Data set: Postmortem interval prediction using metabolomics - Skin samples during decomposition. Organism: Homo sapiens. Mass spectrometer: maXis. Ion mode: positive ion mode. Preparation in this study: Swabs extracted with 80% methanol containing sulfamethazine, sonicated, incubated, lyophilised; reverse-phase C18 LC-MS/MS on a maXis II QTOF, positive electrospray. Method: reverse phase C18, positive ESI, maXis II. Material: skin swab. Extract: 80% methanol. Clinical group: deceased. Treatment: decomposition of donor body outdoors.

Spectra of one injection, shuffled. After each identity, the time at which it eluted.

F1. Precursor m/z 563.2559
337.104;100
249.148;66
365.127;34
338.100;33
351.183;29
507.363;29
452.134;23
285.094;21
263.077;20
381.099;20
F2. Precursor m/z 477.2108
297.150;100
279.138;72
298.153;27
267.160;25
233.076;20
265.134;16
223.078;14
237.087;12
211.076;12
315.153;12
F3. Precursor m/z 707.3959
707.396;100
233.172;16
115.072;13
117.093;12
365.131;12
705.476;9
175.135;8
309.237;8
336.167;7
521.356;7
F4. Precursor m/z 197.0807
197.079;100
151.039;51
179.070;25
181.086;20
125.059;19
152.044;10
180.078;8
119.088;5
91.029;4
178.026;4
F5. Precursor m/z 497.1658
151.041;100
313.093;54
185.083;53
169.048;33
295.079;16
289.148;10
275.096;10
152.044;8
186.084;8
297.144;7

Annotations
F1 (563.2559): Level 4: C33H33F3N2O3 | [M+H]+. Retention 3.58 min.
F2 (477.2108): Ion C25H33O9+, likely [M+H]+ of C25H32O9; structure open. Estimated probability 0.94. Retention 3.31 min.
Annotated peaks: 211.076 = C14H11O2+; 223.078 = C15H11O2+; 267.160 = C15H23O4+; 279.138 = C19H19O2+; 297.150 = C19H21O3+
F3 (707.3959): C39H48FN10O2+ fits the precursor and fragments; [M+H]+ of C39H47FN10O2. Structure not assigned. Retention 8.33 min.
Annotated peaks: 175.135 = C7H16FN4+; 707.396 = precursor
F4 (197.0807): Ion C10H13O4+, likely [M+H]+ of C10H12O4; structure open. Retention 2.23 min.
Annotated peaks: 125.059 = C7H9O2+; 151.039 = C8H7O3+; 179.070 = C10H11O3+; 197.079 = precursor
Ranked candidates for C10H12O4 [M+H]+: beta-Hydroxypropiovanillone, COc1cc(C(=O)CCO)ccc1O, p=0.34; Ethyl vanillate, CCOC(=O)c1ccc(O)c(OC)c1, p=0.07; 2,4'-dihydroxy-3'-methoxypropiophenone, COc1cc(C(=O)C(C)O)ccc1O, p=0.03; something else, p=0.56
F5 (497.1658): Ion C23H29O12+, likely [M+H]+ of C23H28O12; structure open. Likely class: Tannins. Retention 3.32 min.
Annotated peaks: 151.041 = C8H7O3+; 169.048 = C8H9O4+; 275.096 = C8H19O10+; 295.079 = C14H15O7+; 313.093 = C14H17O8+
Ranked candidates for C23H28O12 [M+H]+: COc1cc(C(=O)OCC2OC(Oc3cc(OC)c(OC)c(OC)c3)C(O)C(O)C2O)ccc1O, p=0.44; something else, p=0.56
